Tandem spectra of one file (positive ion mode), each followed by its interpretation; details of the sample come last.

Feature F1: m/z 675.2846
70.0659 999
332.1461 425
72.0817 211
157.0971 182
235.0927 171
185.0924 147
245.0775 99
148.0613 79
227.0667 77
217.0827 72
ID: The ion is C27H43N6O14+. (p = 0.92). Retention time: 1.8 min.
Peaks: 70.0659: C4H8N+; 72.0817: C4H10N+; 148.0613: C5H10NO4+; 157.0971: C7H13N2O2+; 185.0924: C8H13N2O3+; 217.0827: C8H13N2O5+; 227.0667: C9H11N2O5+; 235.0927: C8H15N2O6+; 245.0775: C9H13N2O6+; 332.1461: C13H22N3O7+

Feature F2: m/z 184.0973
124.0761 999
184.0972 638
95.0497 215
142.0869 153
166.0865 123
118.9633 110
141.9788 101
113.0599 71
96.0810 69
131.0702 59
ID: The ion is C9H14NO3+. (p = 1.00). Retention time: 1.7 min.
Peaks: 95.0497: C6H7O+ (C3H7NO2 lost); 96.0810: C6H10N+ (C3H4O3 lost); 113.0599: C6H9O2+ (C3H5NO lost); 124.0761: C7H10NO+ (C2H4O2 lost); 131.0702: C6H11O3+ (C3H3N lost); 142.0869: C7H12NO2+ (C2H2O lost); 166.0865: C9H12NO2+ (H2O lost); 184.0972: C9H14NO3+ precursor

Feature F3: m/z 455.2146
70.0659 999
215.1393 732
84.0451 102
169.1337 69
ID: The ion is C20H31N4O8+. (p = 0.96). Retention time: 3.6 min.
Peaks: 70.0659: C4H8N+; 84.0451: C4H6NO+; 169.1337: C9H17N2O+; 215.1393: C10H19N2O3+

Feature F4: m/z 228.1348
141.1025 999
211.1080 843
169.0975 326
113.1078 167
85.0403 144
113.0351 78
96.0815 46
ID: Ion C10H18N3O3+, likely [M+H]+ of C10H17N3O3; structure open. Class: Carboxylic acids and derivatives. (p = 0.90). Retention time: 1.9 min.
Peaks: 85.0403: C3H5N2O+; 96.0815: C6H10N+; 113.0351: C4H5N2O2+; 113.1078: C6H13N2+; 141.1025: C7H13N2O+ (C3H5NO2 lost); 169.0975: C8H13N2O2+ (C2H5NO lost); 211.1080: C10H15N2O3+ (NH3 lost)
Chance of each structure for C10H17N3O3 [M+H]+: Cordycedipeptide A, CCC(C)C1NC(=O)C(CC(N)=O)NC1=O (0.39); CC(C)CC1NC(=O)C(CC(N)=O)NC1=O (0.20); none of these (0.41)

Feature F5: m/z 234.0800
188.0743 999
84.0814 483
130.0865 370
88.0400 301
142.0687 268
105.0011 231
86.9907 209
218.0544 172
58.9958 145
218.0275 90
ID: Ion C9H16NO4S+, likely [M+H]+ of C9H15NO4S; structure open. Class: Carboxylic acids and derivatives. (p = 0.99). Retention time: 2.0 min.
Peaks: 58.9958: C2H3S+; 84.0814: C5H10N+; 86.9907: C3H3OS+; 88.0400: C3H6NO2+; 105.0011: C3H5O2S+; 130.0865: C6H12NO2+; 142.0687: C7H12NS+ (C2H4O4 lost); 188.0743: C8H14NO2S+ (CH2O2 lost)
Chance of each structure for C9H15NO4S [M+H]+: CC(C)CC1(C(=O)O)NC(C(=O)O)CS1 (in silico) (0.16); none of these (0.84)

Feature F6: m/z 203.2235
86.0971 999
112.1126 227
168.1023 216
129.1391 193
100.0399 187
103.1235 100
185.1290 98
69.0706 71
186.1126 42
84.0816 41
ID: Ion C10H27N4+, likely [M+H]+ of C10H26N4; structure open. Class: Organonitrogen compounds. (p = 0.96). Retention time: 1.2 min.
Peaks: 69.0706: C5H9+; 84.0816: C5H10N+; 86.0971: C5H12N+; 103.1235: C5H15N2+; 129.1391: C7H17N2+ (C3H10N2 lost)
Chance of each structure for C10H26N4 [M+H]+: Spermine, NCCCNCCCCNCCCN (0.17); none of these (0.83)

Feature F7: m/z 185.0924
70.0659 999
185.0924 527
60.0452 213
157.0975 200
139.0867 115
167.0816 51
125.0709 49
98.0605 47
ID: The ion is C8H13N2O3+. (p = 1.00). Retention time: 1.3 min.
Peaks: 60.0452: C2H6NO+; 70.0659: C4H8N+; 98.0605: C5H8NO+ (C3H5NO2 lost); 125.0709: C6H9N2O+ (C2H4O2 lost); 139.0867: C7H11N2O+ (CH2O2 lost); 157.0975: C7H13N2O2+ (CO lost); 167.0816: C8H11N2O2+ (H2O lost); 185.0924: C8H13N2O3+ precursor
Chance of each structure for C8H12N2O3 [M+H]+: O=C1NC(CO)C(=O)N2CCCC12 (0.47); none of these (0.53)

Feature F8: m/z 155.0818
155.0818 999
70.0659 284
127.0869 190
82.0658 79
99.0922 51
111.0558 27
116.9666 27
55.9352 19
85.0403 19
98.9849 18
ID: The ion is C7H11N2O2+. May be an in-source fragment. (p = 1.00). Retention time: 1.3 min.
Peaks: 70.0659: C4H8N+ (C3H3NO2 lost); 82.0658: C5H8N+ (C2H3NO2 lost); 85.0403: C3H5N2O+ (C4H6O lost); 99.0922: C5H11N2+ (C2O2 lost); 111.0558: C5H7N2O+ (C2H4O lost); 127.0869: C6H11N2O+ (CO lost); 155.0818: C7H11N2O2+ precursor

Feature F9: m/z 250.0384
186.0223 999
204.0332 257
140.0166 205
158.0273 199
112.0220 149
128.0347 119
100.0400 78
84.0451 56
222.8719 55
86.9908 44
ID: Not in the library, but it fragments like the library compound (O=C(O)CCC(NC(CS)C(=O)O)C(=O)O) offset by -2.0157 = -H2. So [M+H]+ of C8H11NO6S. Reads as two fewer hydrogens (one more ring or double bond). Treat the relationship as a lead only. Retention time: 1.3 min.
Peaks: 84.0451: C4H6NO+; 86.9908: C3H3OS+; 100.0400: C4H6NO2+; 112.0220: C5H6NS+; 128.0347: C5H6NO3+; 140.0166: C6H6NOS+; 158.0273: C6H8NO2S+ (C2H4O4 lost); 186.0223: C7H8NO3S+ (CH2O2 + H2O lost); 204.0332: C7H10NO4S+ (CH2O2 lost)

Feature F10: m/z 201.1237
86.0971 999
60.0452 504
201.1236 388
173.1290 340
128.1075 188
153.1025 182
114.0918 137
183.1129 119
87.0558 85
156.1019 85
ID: Ion C9H17N2O3+, likely [M+H]+ of C9H16N2O3; structure open. (p = 0.90). Retention time: 1.8 min.
Peaks: 60.0452: C2H6NO+; 86.0971: C5H12N+; 87.0558: C3H7N2O+; 114.0918: C6H12NO+ (C3H5NO2 lost); 128.1075: C7H14NO+ (C2H3NO2 lost); 153.1025: C8H13N2O+ (CH4O2 lost); 156.1019: C8H14NO2+ (CH3NO lost); 173.1290: C8H17N2O2+ (CO lost); 183.1129: C9H15N2O2+ (H2O lost); 201.1236: C9H17N2O3+ precursor
Chance of each structure: CC(C)CC1N=C(O)C(CO)N=C1O as [M+H]+ (0.30); Cyclo-(Ile-Ser), CCC(C)C1NC(=O)C(CO)NC1=O as [M+H]+ (0.14); Serylleucine, CC(C)CC(NC(=O)C(N)CO)C(=O)O as [M+H-H2O]+ (0.05); none of these (0.51)

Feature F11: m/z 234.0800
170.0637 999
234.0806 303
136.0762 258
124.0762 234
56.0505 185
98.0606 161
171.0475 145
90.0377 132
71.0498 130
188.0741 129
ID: Ion C9H16NO4S+, likely [M+H]+ of C9H15NO4S; structure open. Class: Carboxylic acids and derivatives. (p = 0.71). Retention time: 1.4 min.
Peaks: 56.0505: C3H6N+; 71.0498: C4H7O+; 90.0377: C3H8NS+; 98.0606: C5H8NO+; 124.0762: C7H10NO+; 136.0762: C8H10NO+ (CH6O3S lost); 170.0637: C8H12NOS+ (CH2O2 + H2O lost); 171.0475: C8H11O2S+ (CH5NO2 lost); 188.0741: C8H14NO2S+ (CH2O2 lost); 234.0806: C9H16NO4S+ precursor

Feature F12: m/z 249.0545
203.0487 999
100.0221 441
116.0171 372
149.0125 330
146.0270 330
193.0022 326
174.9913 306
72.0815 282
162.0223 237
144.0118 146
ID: Ion C8H13N2O5S+, likely [M+H]+ of C8H12N2O5S; structure open. Class: Carboxylic acids and derivatives. (p = 0.92). Retention time: 1.3 min.
Peaks: 72.0815: C4H10N+; 100.0221: C4H6NS+; 116.0171: C4H6NOS+; 144.0118: C5H6NO2S+; 146.0270: C5H8NO2S+; 162.0223: C5H8NO3S+ (C3H5NO2 lost); 203.0487: C7H11N2O3S+ (CH2O2 lost)
Chance of each structure for C8H12N2O5S [M+H]+: CC1(C(=O)O)NC(C(=O)NCC(=O)O)CS1 (in silico) (0.17); O=C(O)CNC(=O)C1CSCC(C(=O)O)N1 (in silico) (0.03); none of these (0.80)

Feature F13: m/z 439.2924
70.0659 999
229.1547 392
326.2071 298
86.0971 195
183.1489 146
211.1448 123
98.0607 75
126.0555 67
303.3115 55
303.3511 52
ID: Ion C22H39N4O5+, likely [M+H]+ of C22H38N4O5; structure open. Class: Polypeptides. (p = 1.00). Retention time: 4.6 min.
Peaks: 70.0659: C4H8N+; 86.0971: C5H12N+; 98.0607: C5H8NO+; 126.0555: C6H8NO2+; 183.1489: C10H19N2O+; 211.1448: C11H19N2O2+; 229.1547: C11H21N2O3+
Chance of each structure for C22H38N4O5 [M+H]+: CC(C)CC(N)C(=O)N1CCCC1C(=O)N1CCCC1C(=O)NC(CC(C)C)C(=O)O (0.04); CCC(C)C(NC(=O)C1CCCN1C(=O)C1CCCN1C(=O)C(N)CC(C)C)C(=O)O (in silico) (0.04); CCC(C)C(N)C(=O)N1CCCC1C(=O)N1CCCC1C(=O)NC(C(=O)O)C(C)CC (in silico) (0.03); CCC(C)C(N)C(=O)N1CCCC1C(=O)N1CCCC1C(=O)NC(CC(C)C)C(=O)O (in silico) (0.03); none of these (0.86)

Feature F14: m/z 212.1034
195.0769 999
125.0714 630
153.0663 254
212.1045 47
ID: Ion C9H14N3O3+, likely [M+H]+ of C9H13N3O3; structure open. (p = 0.97). Retention time: 1.2 min.
Peaks: 125.0714: C6H9N2O+ (C3H5NO2 lost); 153.0663: C7H9N2O2+ (C2H5NO lost); 195.0769: C9H11N2O3+ (NH3 lost); 212.1045: C9H14N3O3+ precursor
Chance of each structure for C9H13N3O3 [M+H]+: NC(=O)CC1NC(=O)C2CCCN2C1=O (in silico) (0.12); none of these (0.88)

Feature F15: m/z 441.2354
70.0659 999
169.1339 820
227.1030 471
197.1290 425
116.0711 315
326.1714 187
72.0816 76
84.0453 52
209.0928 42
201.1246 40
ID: Ion C20H33N4O7+, likely [M+H]+ of C20H32N4O7; structure open. Class: Polypeptides. (p = 0.99). Retention time: 1.6 min.
Peaks: 70.0659: C4H8N+; 72.0816: C4H10N+; 84.0453: C4H6NO+; 116.0711: C5H10NO2+; 169.1339: C9H17N2O+; 197.1290: C10H17N2O2+; 201.1246: C9H17N2O3+; 209.0928: C10H13N2O3+; 227.1030: C10H15N2O4+; 326.1714: C15H24N3O5+
Chance of each structure for C20H32N4O7 [M+H]+: CC(C)C(NC(=O)C1CCCN1)C(=O)NC(CCC(=O)O)C(=O)N1CCCC1C(=O)O (in silico) (0.22); none of these (0.78)

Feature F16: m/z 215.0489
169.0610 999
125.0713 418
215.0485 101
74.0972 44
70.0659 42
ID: Tentative composition C8H11N2O3S+. (p = 0.80). Retention time: 1.5 min.
Peaks: 70.0659: C4H8N+; 125.0713: C6H9N2O+ (C2H2O2S lost); 169.0610: C7H9N2O3+ (CH2S lost); 215.0485: C8H11N2O3S+ precursor

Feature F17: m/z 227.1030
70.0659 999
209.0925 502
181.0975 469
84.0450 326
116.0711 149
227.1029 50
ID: [M+H]+ of PyroGlu-Pro (C10H14N2O4); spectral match. O=C1CCC(C(=O)N2CCCC2C(=O)O)N1. Class: Organic acids and derivatives / Carboxylic acids and derivatives. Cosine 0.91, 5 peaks. Retention time: 1.7 min.
Peaks: 70.0659: C4H8N+ pyrrolinium (proline/pyrrolidine immonium); 84.0450: C4H6NO+ (piece *C1CCC(=O)N1); 116.0711: C5H10NO2+; 181.0975: C9H13N2O2+ (CH2O2 lost); 209.0925: C10H13N2O3+ (H2O lost); 227.1029: C10H15N2O4+ precursor

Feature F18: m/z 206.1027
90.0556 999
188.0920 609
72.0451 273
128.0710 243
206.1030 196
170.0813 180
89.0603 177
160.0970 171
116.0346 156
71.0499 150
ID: Ion C8H16NO5+, likely [M+H]+ of C8H15NO5; structure open. Class: Carboxylic acids and derivatives. (p = 1.00). Retention time: 1.2 min.
Peaks: 71.0499: C4H7O+; 72.0451: C3H6NO+; 89.0603: C4H9O2+; 90.0556: C3H8NO2+; 116.0346: C4H6NO3+ (C4H10O2 lost); 128.0710: C6H10NO2+ (C2H6O3 lost); 160.0970: C7H14NO3+ (CH2O2 lost); 170.0813: C8H12NO3+ (2 H2O lost); 188.0920: C8H14NO4+ (H2O lost); 206.1030: C8H16NO5+ precursor
Chance of each structure for C8H15NO5 [M+H]+: 3-[(2,3-dihydroxy-3-methylbutanoyl)amino]propanoic acid, CC(C)(O)C(O)C(=O)NCCC(=O)O (0.12); 3-[(2,4-dihydroxy-3-methylbutanoyl)amino]propanoic acid, CC(CO)C(O)C(=O)NCCC(=O)O (0.05); none of these (0.83)

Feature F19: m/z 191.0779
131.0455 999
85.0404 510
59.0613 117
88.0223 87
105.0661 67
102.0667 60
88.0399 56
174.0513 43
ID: Ion C5H11N4O4+, likely [M+H]+ of C5H10N4O4; structure open. Class: Carboxylic acids and derivatives. (p = 0.94). Retention time: 1.1 min.
Peaks: 59.0613: C2H7N2+; 85.0404: C3H5N2O+; 88.0399: C3H6NO2+; 102.0667: C3H8N3O+ (C2H3NO3 lost); 105.0661: C3H9N2O2+ (C2H2N2O2 lost); 131.0455: C4H7N2O3+ (CH4N2O lost); 174.0513: C5H8N3O4+ (NH3 lost)
Chance of each structure for C5H10N4O4 [M+H]+: 2,3-bis(carbamoylamino)propanoic acid, NC(=O)NCC(NC(N)=O)C(=O)O (in silico) (0.11); NC(=O)NC(=O)NCC(N)C(=O)O (in silico) (0.09); none of these (0.80)

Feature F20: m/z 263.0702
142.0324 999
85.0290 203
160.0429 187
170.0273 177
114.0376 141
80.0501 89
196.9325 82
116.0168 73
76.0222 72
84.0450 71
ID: The ion is C9H15N2O5S+. Class: Carboxylic acids and derivatives. (p = 0.99). Retention time: 1.4 min.
Peaks: 76.0222: C2H6NS+; 80.0501: C5H6N+; 84.0450: C4H6NO+; 85.0290: C4H5O2+; 114.0376: C5H8NS+; 116.0168: C4H6NOS+; 142.0324: C6H8NOS+; 160.0429: C6H10NO2S+; 170.0273: C7H8NO2S+ (C2H7NO3 lost)
Chance of each structure for C9H16N2O6S [M+H-H2O]+: O=C(O)CCC(O)NC(CS)C(=O)NCC(=O)O (in silico) (0.16); none of these (0.84)

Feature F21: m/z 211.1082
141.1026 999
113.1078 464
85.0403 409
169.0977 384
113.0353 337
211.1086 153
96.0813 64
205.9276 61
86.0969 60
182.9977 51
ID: The ion is C10H15N2O3+. (p = 0.94). Retention time: 2.0 min.
Peaks: 85.0403: C3H5N2O+; 86.0969: C5H12N+; 96.0813: C6H10N+; 113.0353: C4H5N2O2+ (C6H10O lost); 113.1078: C6H13N2+ (C4H2O3 lost); 141.1026: C7H13N2O+ (C3H2O2 lost); 169.0977: C8H13N2O2+ (C2H2O lost); 211.1086: C10H15N2O3+ precursor

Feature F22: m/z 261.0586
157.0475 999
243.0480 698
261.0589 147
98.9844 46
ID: Ion C8H14NaO8+, likely [M+Na]+ of C8H14O8; structure open. (p = 0.99). Retention time: 1.1 min.
Peaks: 157.0475: C5H10NaO4+; 243.0480: C8H12NaO7+ (H2O lost); 261.0589: C8H14NaO8+ precursor
Chance of each structure for C8H14O8 [M+Na]+: 3-Deoxy-manno-oct-2-ulosonic acid, O=C(O)C1(O)CC(O)C(O)C(C(O)CO)O1 (0.29); O=C(O)C1(O)CC(O)C(C(O)C(O)CO)O1 (0.04); CC(O)C(O)C(O)C(O)C(O)C(=O)C(=O)O (in silico) (0.03); none of these (0.64)

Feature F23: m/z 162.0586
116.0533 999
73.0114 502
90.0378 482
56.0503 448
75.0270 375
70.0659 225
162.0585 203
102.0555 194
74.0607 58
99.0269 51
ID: The ion is C6H12NO2S+. (p = 0.99). Retention time: 1.2 min.
Peaks: 56.0503: C3H6N+; 70.0659: C4H8N+ (C2H4O2S lost); 73.0114: C3H5S+ (C3H7NO2 lost); 74.0607: C3H8NO+ (C3H4OS lost); 75.0270: C3H7S+ (C3H5NO2 lost); 90.0378: C3H8NS+ (C3H4O2 lost); 99.0269: C5H7S+ (CH5NO2 lost); 102.0555: C4H8NO2+ (C2H4S lost); 116.0533: C5H10NS+ (CH2O2 lost); 162.0585: C6H12NO2S+ precursor
Chance of each structure for C6H11NO2S [M+H]+: 2-methyl-1,3-thiazinane-4-carboxylic acid, CC1NC(C(=O)O)CCS1 (0.07); 2-(ethenylamino)-4-sulfanylbutanoic acid, C=CNC(CCS)C(=O)O (0.06); O=C1SCCC1NCCO (in silico) (0.05); none of these (0.82)

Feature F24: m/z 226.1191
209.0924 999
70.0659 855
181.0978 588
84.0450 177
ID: The ion is C10H16N3O3+. Class: Carboxylic acids and derivatives. May be an in-source fragment. (p = 1.00). Retention time: 1.4 min.
Peaks: 70.0659: C4H8N+; 84.0450: C4H6NO+; 181.0978: C9H13N2O2+ (CH3NO lost); 209.0924: C10H13N2O3+ (NH3 lost)

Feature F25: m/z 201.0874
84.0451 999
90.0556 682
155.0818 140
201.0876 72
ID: The ion is C8H13N2O4+. Class: Carboxylic acids and derivatives. (p = 1.00). Retention time: 1.3 min.
Peaks: 84.0451: C4H6NO+; 90.0556: C3H8NO2+; 155.0818: C7H11N2O2+ (CH2O2 lost); 201.0876: C8H13N2O4+ precursor

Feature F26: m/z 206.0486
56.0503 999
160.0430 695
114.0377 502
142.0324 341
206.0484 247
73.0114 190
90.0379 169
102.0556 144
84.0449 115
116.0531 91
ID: Ion C7H12NO4S+, likely [M+H]+ of C7H11NO4S; structure open. Class: Carboxylic acids and derivatives. (p = 0.95). Retention time: 1.2 min.
Peaks: 56.0503: C3H6N+; 73.0114: C3H5S+; 84.0449: C4H6NO+; 90.0379: C3H8NS+; 102.0556: C4H8NO2+; 114.0377: C5H8NS+ (C2H4O4 lost); 116.0531: C5H10NS+ (C2H2O4 lost); 142.0324: C6H8NOS+ (CH2O2 + H2O lost); 160.0430: C6H10NO2S+ (CH2O2 lost); 206.0484: C7H12NO4S+ precursor
Chance of each structure for C7H11NO4S [M+H]+: CC1(C(=O)O)NC(C(=O)O)CCS1 (in silico) (0.16); 1,4-thiazepane-3,5-dicarboxylic acid, O=C(O)C1CCSCC(C(=O)O)N1 (0.16); 2-ethyl-1,3-thiazolidine-2,4-dicarboxylic acid, CCC1(C(=O)O)NC(C(=O)O)CS1 (0.04); none of these (0.64)

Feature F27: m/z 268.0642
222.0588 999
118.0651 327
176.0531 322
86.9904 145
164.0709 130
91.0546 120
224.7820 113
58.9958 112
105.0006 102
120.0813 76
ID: Ion C12H14NO4S+, likely [M+H]+ of C12H13NO4S; structure open. Class: Carboxylic acids and derivatives. (p = 0.99). Retention time: 3.9 min.
Peaks: 58.9958: C2H3S+; 86.9904: C3H3OS+; 91.0546: C7H7+; 105.0006: C3H5O2S+; 118.0651: C8H8N+; 120.0813: C8H10N+; 164.0709: C9H10NO2+; 176.0531: C10H10NS+ (C2H4O4 lost); 222.0588: C11H12NO2S+ (CH2O2 lost)
Chance of each structure for C12H13NO4S [M+H]+: O=C(O)C1CSC(Cc2ccccc2)(C(=O)O)N1 (in silico) (0.15); none of these (0.85)

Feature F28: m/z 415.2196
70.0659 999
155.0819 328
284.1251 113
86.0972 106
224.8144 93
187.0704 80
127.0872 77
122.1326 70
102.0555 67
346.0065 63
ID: Ion C18H31N4O7+, likely [M+H]+ of C18H30N4O7; structure open. (p = 0.97). Retention time: 1.9 min.
Peaks: 70.0659: C4H8N+; 86.0972: C5H12N+; 102.0555: C4H8NO2+; 127.0872: C6H11N2O+; 155.0819: C7H11N2O2+; 284.1251: C12H18N3O5+
Chance of each structure for C18H30N4O7 [M+H]+: CC(C)CC(NC(=O)C(CCC(=O)O)NC(=O)CNC(=O)C1CCCN1)C(=O)O (in silico) (0.11); CCC(C)C(NC(=O)C(CCC(=O)O)NC(=O)CNC(=O)C1CCCN1)C(=O)O (in silico) (0.08); none of these (0.81)

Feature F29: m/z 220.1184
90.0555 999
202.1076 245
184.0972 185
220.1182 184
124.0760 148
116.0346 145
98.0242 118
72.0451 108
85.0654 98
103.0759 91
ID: Putatively pantothenic acid (C9H17NO5, [M+H]+): CC(C)(CO)C(O)C(=O)NCCC(=O)O. Retention time: 1.8 min.
Peaks: 72.0451: C3H6NO+; 85.0654: C5H9O+; 90.0555: C3H8NO2+; 98.0242: C4H4NO2+; 103.0759: C5H11O2+ (piece *C(O)C(C)(C)CO); 116.0346: C4H6NO3+ (piece *C(=O)NCCC(=O)O); 124.0760: C7H10NO+ (C2H8O4 lost); 184.0972: C9H14NO3+ (2 H2O lost); 202.1076: C9H16NO4+ (H2O lost); 220.1182: C9H18NO5+ precursor

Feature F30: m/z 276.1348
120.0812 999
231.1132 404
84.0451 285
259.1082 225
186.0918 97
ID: The ion is C14H18N3O3+. (p = 1.00). Retention time: 3.0 min.
Peaks: 84.0451: C4H6NO+; 120.0812: C8H10N+; 186.0918: C12H12NO+ (C2H6N2O2 lost); 231.1132: C13H15N2O2+ (CH3NO lost); 259.1082: C14H15N2O3+ (NH3 lost)
Chance of each structure for C14H17N3O3 [M+H]+: Cyclo(S-Phe-S-Gln), NC(=O)CCC1NC(=O)C(Cc2ccccc2)NC1=O (0.30); none of these (0.70)

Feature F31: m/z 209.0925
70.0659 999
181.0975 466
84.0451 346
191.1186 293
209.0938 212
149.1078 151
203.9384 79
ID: The ion is C10H13N2O3+. Class: Carboxylic acids and derivatives. (p = 1.00). Retention time: 1.4 min.
Peaks: 70.0659: C4H8N+; 84.0451: C4H6NO+; 181.0975: C9H13N2O2+ (CO lost); 209.0938: C10H13N2O3+ precursor
Chance of each structure: 1,7-diazatricyclo[7.3.0.03,7]dodecane-2,6,8-trione, O=C1C2CCC(=O)N2C(=O)C2CCCN12 as [M+H]+ (0.21); Cyclo(Pro-Glu), O=C(O)CCC1NC(=O)C2CCCN2C1=O as [M+H-H2O]+ (0.10); PyroGlu-Pro, O=C1CCC(C(=O)N2CCCC2C(=O)O)N1 as [M+H-H2O]+ (0.06); none of these (0.63)

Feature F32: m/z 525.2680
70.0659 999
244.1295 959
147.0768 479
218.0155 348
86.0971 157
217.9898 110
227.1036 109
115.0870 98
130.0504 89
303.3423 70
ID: Ion C23H37N6O8+, likely [M+H]+ of C23H36N6O8; structure open. Class: Polypeptides. (p = 0.91). Retention time: 4.1 min.
Peaks: 70.0659: C4H8N+; 86.0971: C5H12N+; 115.0870: C5H11N2O+; 130.0504: C5H8NO3+; 147.0768: C5H11N2O3+; 227.1036: C10H15N2O4+; 244.1295: C10H18N3O4+
Chance of each structure for C23H36N6O8 [M+H]+: CC(C)CC(NC(=O)CNC(=O)C1CCC(=O)N1)C(=O)N1CCCC1C(=O)NC(CCC(N)=O)C(=O)O (in silico) (0.09); CCC(C)C(NC(=O)CNC(=O)C1CCC(=O)N1)C(=O)N1CCCC1C(=O)NC(CCC(N)=O)C(=O)O (in silico) (0.04); none of these (0.87)

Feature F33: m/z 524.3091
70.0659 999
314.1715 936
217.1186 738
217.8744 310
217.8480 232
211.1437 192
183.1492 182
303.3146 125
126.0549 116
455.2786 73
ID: Ion C25H42N5O7+, likely [M+H]+ of C25H41N5O7; structure open. Class: Polypeptides. (p = 0.95). Retention time: 3.0 min.
Peaks: 70.0659: C4H8N+; 126.0549: C6H8NO2+; 183.1492: C10H19N2O+; 211.1437: C9H17N5O+•; 217.1186: C9H17N2O4+; 314.1715: C14H24N3O5+
Chance of each structure for C25H41N5O7 [M+H]+: CCC(C)C(NC(=O)C1CCCN1)C(=O)N1CCCC1C(=O)N1CCCC1C(=O)NC(C(=O)O)C(C)O (in silico) (0.13); none of these (0.87)

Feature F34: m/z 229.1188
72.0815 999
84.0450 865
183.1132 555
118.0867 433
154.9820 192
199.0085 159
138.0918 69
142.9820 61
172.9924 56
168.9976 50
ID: The ion is C10H17N2O4+. Class: Carboxylic acids and derivatives. (p = 1.00). Retention time: 2.4 min.
Peaks: 72.0815: C4H10N+; 84.0450: C4H6NO+; 118.0867: C5H12NO2+; 138.0918: C8H12NO+ (C2H5NO3 lost); 183.1132: C9H15N2O2+ (CH2O2 lost)
Chance of each structure for C10H16N2O4 [M+H]+: Pyroglutamylvaline, CC(C)C(NC(=O)C1CCC(=O)N1)C(=O)O (0.29); 3-(3,6-dioxo-5-propan-2-ylpiperazin-2-yl)propanoic acid, CC(C)C1NC(=O)C(CCC(=O)O)NC1=O (0.07); none of these (0.64)

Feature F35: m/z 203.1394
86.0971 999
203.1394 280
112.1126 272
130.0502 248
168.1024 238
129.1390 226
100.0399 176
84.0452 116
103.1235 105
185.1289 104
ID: The ion is C9H19N2O3+. (p = 1.00). Retention time: 1.2 min.
Peaks: 84.0452: C4H6NO+; 86.0971: C5H12N+; 100.0399: C4H6NO2+; 103.1235: C5H15N2+; 112.1126: C7H14N+ (C2H5NO3 lost); 129.1390: C7H17N2+ (C2H2O3 lost); 130.0502: C5H8NO3+ (C4H11N lost); 168.1024: C9H14NO2+ (H2O + NH3 lost); 185.1289: C9H17N2O2+ (H2O lost); 203.1394: C9H19N2O3+ precursor

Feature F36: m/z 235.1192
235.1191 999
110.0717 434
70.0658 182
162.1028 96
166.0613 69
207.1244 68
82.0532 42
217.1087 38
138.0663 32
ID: The ion is C11H15N4O2+. (p = 1.00). Retention time: 1.2 min.
Peaks: 70.0658: C4H8N+; 110.0717: C5H8N3+; 138.0663: C6H8N3O+ (C5H7NO lost); 162.1028: C9H12N3+ (C2H3NO2 lost); 166.0613: C7H8N3O2+ (C4H7N lost); 207.1244: C10H15N4O+ (CO lost); 217.1087: C11H13N4O+ (H2O lost); 235.1191: C11H15N4O2+ precursor

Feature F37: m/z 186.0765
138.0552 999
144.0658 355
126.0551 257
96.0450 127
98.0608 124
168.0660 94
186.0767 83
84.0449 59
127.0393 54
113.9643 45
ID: The ion is C8H12NO4+. Class: Organooxygen compounds. (p = 1.00). Retention time: 1.6 min.
Peaks: 84.0449: C4H6NO+; 96.0450: C5H6NO+ (C3H6O3 lost); 98.0608: C5H8NO+ (C3H4O3 lost); 126.0551: C6H8NO2+ (C2H4O2 lost); 127.0393: C6H7O3+ (C2H5NO lost); 138.0552: C7H8NO2+ (CH4O2 lost); 144.0658: C6H10NO3+ (C2H2O lost); 168.0660: C8H10NO3+ (H2O lost); 186.0767: C8H12NO4+ precursor
Chance of each structure: N-acetylglucosamine, CC(=O)NC1C(O)OC(CO)C(O)C1O as [M+H-2H2O]+ (0.30); N-Acetyl-D-Mannosamine, CC(=O)NC(C=O)C(O)C(O)C(O)CO as [M+H-2H2O]+ (0.13); CC(=O)NC1C2OCC(O2)C(O)C1O as [M+H-H2O]+ (0.09); 2-Acetamidoglucal, CC(=O)NC1=COC(CO)C(O)C1O as [M+H-H2O]+ (0.08); CC(=O)NC1=CC(O)C(CO)OC1O as [M+H-H2O]+ (0.06); none of these (0.34)

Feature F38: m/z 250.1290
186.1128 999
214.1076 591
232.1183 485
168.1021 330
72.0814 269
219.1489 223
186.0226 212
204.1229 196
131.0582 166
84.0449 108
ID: Ion C10H20NO6+, likely [M+H]+ of C10H19NO6; structure open. Class: Carboxylic acids and derivatives. (p = 0.96). Retention time: 1.1 min.
Peaks: 72.0814: C4H10N+; 84.0449: C4H6NO+; 168.1021: C9H14NO2+ (CH6O4 lost); 186.1128: C9H16NO3+ (CH2O2 + H2O lost); 204.1229: C9H18NO4+ (CH2O2 lost); 214.1076: C10H16NO4+ (2 H2O lost); 232.1183: C10H18NO5+ (H2O lost)
Chance of each structure for C10H19NO6 [M+H]+: CC(C)C(NCC1(O)OCC(O)C1O)C(=O)O (in silico) (0.14); CC(C)C(NCC(=O)C(O)C(O)CO)C(=O)O (0.13); O=C(O)CCCCNCC1(O)OCC(O)C1O (0.04); none of these (0.69)

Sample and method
Source: Escherichia coli
Instrument: Q Exactive HF
Study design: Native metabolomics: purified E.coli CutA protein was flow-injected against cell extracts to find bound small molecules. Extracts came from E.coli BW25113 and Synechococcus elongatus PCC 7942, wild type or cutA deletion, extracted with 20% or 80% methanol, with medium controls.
Treatment: CutA protein flow injection
Genotype: cutA knockout
Extract: 20% methanol
Data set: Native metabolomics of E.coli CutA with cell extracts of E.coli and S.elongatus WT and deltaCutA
Keywords: CutA, native metabolomics
